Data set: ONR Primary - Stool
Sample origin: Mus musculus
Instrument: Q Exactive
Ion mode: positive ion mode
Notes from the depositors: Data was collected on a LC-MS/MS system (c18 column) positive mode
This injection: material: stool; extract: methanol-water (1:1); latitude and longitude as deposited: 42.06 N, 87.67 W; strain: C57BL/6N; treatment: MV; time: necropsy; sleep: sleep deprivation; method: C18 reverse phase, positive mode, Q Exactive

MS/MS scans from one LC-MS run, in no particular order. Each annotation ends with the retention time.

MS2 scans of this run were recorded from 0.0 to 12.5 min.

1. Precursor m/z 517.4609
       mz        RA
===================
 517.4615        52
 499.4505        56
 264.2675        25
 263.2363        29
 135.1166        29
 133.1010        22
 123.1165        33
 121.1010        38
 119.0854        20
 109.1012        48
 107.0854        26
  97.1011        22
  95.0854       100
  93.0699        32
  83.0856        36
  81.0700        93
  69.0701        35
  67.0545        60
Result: Ion formula probably C34H61O3+. It comes off at 10.2 min.
Peak formulas, by exact mass: m/z 67.0545 C5H7+; m/z 69.0701 C5H9+; m/z 81.0700 C6H9+; m/z 83.0856 C6H11+; m/z 93.0699 C7H9+; m/z 95.0854 C7H11+; m/z 97.1011 C7H13+; m/z 107.0854 C8H11+; m/z 109.1012 C8H13+; m/z 119.0854 C9H11+; m/z 121.1010 C9H13+; m/z 123.1165 C9H15+; m/z 133.1010 C10H13+; m/z 135.1166 C10H15+; m/z 263.2363 C18H31O+; m/z 499.4505 C34H59O2+ (H2O lost); m/z 517.4615 C34H61O3+ precursor
Possible structures for C34H62O4 [M+H-H2O]+ (probability): 16-[(9Z,12Z)-octadeca-9,12-dienoyl]oxyhexadecanoic acid, CCCCCC=CCC=CCCCCCCCC(=O)OCCCCCCCCCCCCCCCC(=O)O, p=0.26; CCCCCCC=CCCCCCCCC(=O)OC(CC=CCCCCCCCC(=O)O)CCCCCC, p=0.04; 3-[(9Z,12Z)-octadeca-9,12-dienoyl]oxyhexadecanoic acid, CCCCCC=CCC=CCCCCCCCC(=O)OC(CCCCCCCCCCCCC)CC(=O)O, p=0.04; not listed, p=0.66

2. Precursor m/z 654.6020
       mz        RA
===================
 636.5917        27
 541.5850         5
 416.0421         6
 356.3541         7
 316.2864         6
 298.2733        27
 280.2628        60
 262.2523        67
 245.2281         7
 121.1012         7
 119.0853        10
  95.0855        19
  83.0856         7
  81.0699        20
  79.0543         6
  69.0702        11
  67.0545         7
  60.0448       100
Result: Ion C40H80NO5+, likely [M+H]+ of C40H79NO5; structure open. It comes off at 11.7 min.
Peak formulas, by exact mass: m/z 60.0448 C2H6NO+; m/z 67.0545 C5H7+; m/z 69.0702 C5H9+; m/z 79.0543 C6H7+; m/z 81.0699 C6H9+; m/z 83.0856 C6H11+; m/z 95.0855 C7H11+; m/z 119.0853 C9H11+; m/z 121.1012 C9H13+; m/z 262.2523 C18H32N+; m/z 280.2628 C18H34NO+; m/z 298.2733 C18H36NO2+; m/z 636.5917 C40H78NO4+ (H2O lost)

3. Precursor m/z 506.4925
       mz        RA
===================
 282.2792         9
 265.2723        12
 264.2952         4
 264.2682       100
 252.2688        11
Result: [M+H-H2O]+ of Cer 18:1;O2/15:0, C33H65NO3 (rule-based lipid annotation). It comes off at 10.1 min.
Peak formulas, by exact mass: m/z 252.2688 C17H34N+; m/z 264.2682 C18H34N+; m/z 282.2792 C18H36NO+

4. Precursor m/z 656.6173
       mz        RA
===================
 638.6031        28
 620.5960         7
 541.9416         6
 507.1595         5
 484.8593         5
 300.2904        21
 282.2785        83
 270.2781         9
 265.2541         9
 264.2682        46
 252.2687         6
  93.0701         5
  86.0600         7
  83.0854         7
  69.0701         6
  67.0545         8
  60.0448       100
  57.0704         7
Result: Ion C40H82NO5+, likely [M+H]+ of C40H81NO5; structure open. It comes off at 11.7 min.
Peak formulas, by exact mass: m/z 57.0704 C4H9+; m/z 60.0448 C2H6NO+; m/z 67.0545 C5H7+; m/z 69.0701 C5H9+; m/z 83.0854 C6H11+; m/z 86.0600 C4H8NO+; m/z 93.0701 C7H9+; m/z 252.2687 C17H34N+; m/z 264.2682 C18H34N+; m/z 270.2781 C17H36NO+; m/z 282.2785 C18H36NO+; m/z 300.2904 C18H38NO2+; m/z 620.5960 C40H78NO3+ (2 H2O lost)

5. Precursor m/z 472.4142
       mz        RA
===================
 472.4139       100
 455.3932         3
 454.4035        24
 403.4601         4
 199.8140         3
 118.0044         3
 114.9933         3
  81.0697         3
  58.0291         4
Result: The ion is C31H54NO2+. It comes off at 10.8 min.
Peak formulas, by exact mass: m/z 58.0291 C2H4NO+; m/z 81.0697 C6H9+; m/z 454.4035 C31H52NO+ (H2O lost); m/z 472.4139 C31H54NO2+ precursor
Possible structures for C31H53NO2 [M+H]+ (probability): CC1(C)CCC23CCC4(C)C(CCC5C6(C)CCC(O)(CN)C(C)(C)C6CCC54C)C2C1OC3, p=0.17; CON=C1CC(C(C)CCCC(C)C)C2(C)CCC3C(=CCC4C(C)(C)C(O)CCC34C)C12C, p=0.07; not listed, p=0.76

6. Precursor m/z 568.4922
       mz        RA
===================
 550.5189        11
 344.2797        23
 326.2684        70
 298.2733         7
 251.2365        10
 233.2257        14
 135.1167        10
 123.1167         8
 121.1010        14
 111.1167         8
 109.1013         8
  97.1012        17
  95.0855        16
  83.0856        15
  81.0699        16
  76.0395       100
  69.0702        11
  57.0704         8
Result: The ion is C34H66NO5+. Likely class: Carboxylic acids and derivatives. It comes off at 10.2 min.
Peak formulas, by exact mass: m/z 57.0704 C4H9+; m/z 69.0702 C5H9+; m/z 76.0395 C2H6NO2+; m/z 81.0699 C6H9+; m/z 83.0856 C6H11+; m/z 95.0855 C7H11+; m/z 97.1012 C7H13+; m/z 109.1013 C8H13+; m/z 111.1167 C8H15+; m/z 121.1010 C9H13+; m/z 123.1167 C9H15+; m/z 135.1167 C10H15+; m/z 233.2257 C17H29+; m/z 251.2365 C17H31O+; m/z 298.2733 C18H36NO2+; m/z 326.2684 C19H36NO3+; m/z 344.2797 C19H38NO4+
